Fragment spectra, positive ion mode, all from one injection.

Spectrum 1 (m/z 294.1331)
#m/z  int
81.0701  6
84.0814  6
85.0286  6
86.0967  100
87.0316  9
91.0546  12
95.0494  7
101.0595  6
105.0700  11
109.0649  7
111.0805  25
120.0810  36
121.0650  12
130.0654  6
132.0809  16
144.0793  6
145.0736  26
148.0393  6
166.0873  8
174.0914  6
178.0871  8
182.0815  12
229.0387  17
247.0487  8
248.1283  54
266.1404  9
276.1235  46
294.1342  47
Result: Ion formula C15H20NO5+; adduct and structure open. Class: Carboxylic acids and derivatives. Elutes at 1.4 min.
Assigned peaks: 81.0701 C6H9+; 84.0814 C5H10N+; 85.0286 C4H5O2+; 86.0967 C5H12N+; 91.0546 C7H7+; 95.0494 C6H7O+; 101.0595 C5H9O2+; 105.0700 C8H9+; 109.0649 C7H9O+; 111.0805 C7H11O+; 120.0810 C8H10N+; 121.0650 C8H9O+; 130.0654 C9H8N+; 132.0809 C9H10N+; 148.0393 C8H6NO2+; 166.0873 C9H12NO2+; 174.0914 C11H12NO+; 178.0871 C10H12NO2+; 182.0815 C9H12NO3+; 248.1283 C14H18NO3+; 266.1404 C14H20NO4+; 276.1235 C15H18NO4+; 294.1342 C15H20NO5+ precursor

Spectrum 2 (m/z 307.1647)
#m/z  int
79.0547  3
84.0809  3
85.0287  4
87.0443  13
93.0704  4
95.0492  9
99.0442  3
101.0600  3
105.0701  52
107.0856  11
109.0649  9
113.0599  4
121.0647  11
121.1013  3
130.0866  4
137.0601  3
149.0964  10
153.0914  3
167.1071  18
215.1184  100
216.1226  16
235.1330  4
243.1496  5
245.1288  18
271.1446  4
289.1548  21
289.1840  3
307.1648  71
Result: Tentative composition C16H23N2O4+. Elutes at 1.4 min.
Assigned peaks: 85.0287 C4H5O2+; 87.0443 C4H7O2+; 95.0492 C6H7O+; 105.0701 C8H9+; 107.0856 C8H11+; 109.0649 C7H9O+; 113.0599 C6H9O2+; 121.0647 C8H9O+; 130.0866 C6H12NO2+; 149.0964 C10H13O+; 167.1071 C10H15O2+; 215.1184 C13H15N2O+; 235.1330 C14H19O3+; 243.1496 C15H19N2O+; 245.1288 C14H17N2O2+; 289.1548 C16H21N2O3+; 307.1648 C16H23N2O4+ precursor

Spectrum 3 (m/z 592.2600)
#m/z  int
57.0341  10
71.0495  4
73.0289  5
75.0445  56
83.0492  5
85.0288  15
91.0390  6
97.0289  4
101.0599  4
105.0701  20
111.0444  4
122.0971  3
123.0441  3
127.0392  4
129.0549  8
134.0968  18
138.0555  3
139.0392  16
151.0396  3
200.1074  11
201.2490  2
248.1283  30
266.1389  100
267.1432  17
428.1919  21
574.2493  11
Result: C26H42NO14+; most likely C26H41NO14 as [M+H]+. No structure assigned. Elutes at 1.4 min.
Assigned peaks: 57.0341 C3H5O+; 73.0289 C3H5O2+; 75.0445 C3H7O2+; 83.0492 C5H7O+; 85.0288 C4H5O2+; 91.0390 C3H7O3+; 105.0701 C8H9+; 111.0444 C6H7O2+; 127.0392 C6H7O3+; 129.0549 C6H9O3+; 134.0968 C9H12N+; 139.0392 C7H7O3+; 200.1074 C13H14NO+; 248.1283 C14H18NO3+; 266.1389 C14H20NO4+; 428.1919 C20H30NO9+; 574.2493 C26H40NO13+

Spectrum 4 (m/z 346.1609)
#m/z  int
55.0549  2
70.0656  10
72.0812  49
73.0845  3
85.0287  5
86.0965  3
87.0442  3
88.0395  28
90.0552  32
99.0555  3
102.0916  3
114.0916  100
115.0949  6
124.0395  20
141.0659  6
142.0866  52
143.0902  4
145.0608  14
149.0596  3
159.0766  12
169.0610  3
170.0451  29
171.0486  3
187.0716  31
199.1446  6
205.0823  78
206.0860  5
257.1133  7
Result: C14H24N3O7+; most likely C14H23N3O7 as [M+H]+. No structure assigned. Elutes at 1.4 min.
Candidates for C14H23N3O7 [M+H]+, with the chance of each: CC(=O)NC(C(=O)NC(CC(=O)O)C(=O)NC(C)C(=O)O)C(C)C (in silico): 0.22; CC(=O)NC(C(=O)NC(C)C(=O)NC(CC(=O)O)C(=O)O)C(C)C: 0.03; not listed: 0.75
Assigned peaks: 70.0656 C4H8N+; 72.0812 C4H10N+; 85.0287 C4H5O2+; 88.0395 C3H6NO2+; 90.0552 C3H8NO2+; 114.0916 C6H12NO+; 124.0395 C6H6NO2+; 141.0659 C6H9N2O2+; 142.0866 C7H12NO2+; 145.0608 C5H9N2O3+; 159.0766 C6H11N2O3+; 170.0451 C7H8NO4+; 187.0716 C7H11N2O4+; 199.1446 C10H19N2O2+; 205.0823 C7H13N2O5+; 257.1133 C11H17N2O5+

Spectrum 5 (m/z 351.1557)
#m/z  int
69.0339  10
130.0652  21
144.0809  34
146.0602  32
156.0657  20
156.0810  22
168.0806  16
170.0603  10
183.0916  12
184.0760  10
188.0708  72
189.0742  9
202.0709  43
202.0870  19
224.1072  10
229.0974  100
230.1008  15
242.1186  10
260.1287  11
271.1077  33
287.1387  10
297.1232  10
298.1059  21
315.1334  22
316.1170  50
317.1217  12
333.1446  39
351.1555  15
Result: C17H23N2O6+; most likely C17H22N2O6 as [M+H]+. No structure assigned. Elutes at 1.5 min.
Assigned peaks: 69.0339 C4H5O+; 130.0652 C9H8N+; 144.0809 C10H10N+; 146.0602 C9H8NO+; 156.0657 C7H10NO3+; 156.0810 C11H10N+; 168.0806 C12H10N+; 170.0603 C11H8NO+; 183.0916 C12H11N2+; 184.0760 C12H10NO+; 188.0708 C11H10NO2+; 202.0709 C8H12NO5+; 202.0870 C12H12NO2+; 224.1072 C15H14NO+; 229.0974 C13H13N2O2+; 242.1186 C15H16NO2+; 260.1287 C15H18NO3+; 271.1077 C15H15N2O3+; 287.1387 C16H19N2O3+; 297.1232 C17H17N2O3+; 298.1059 C17H16NO4+; 315.1334 C17H19N2O4+; 316.1170 C17H18NO5+; 333.1446 C17H21N2O5+; 351.1555 C17H23N2O6+ precursor

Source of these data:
Sample origin: Homo sapiens
Acquired on: Q Exactive
Sample: time: day 7; method: C18 reverse phase, positive ESI, Q Exactive; extract: ethanol-water (9:1); material: feces
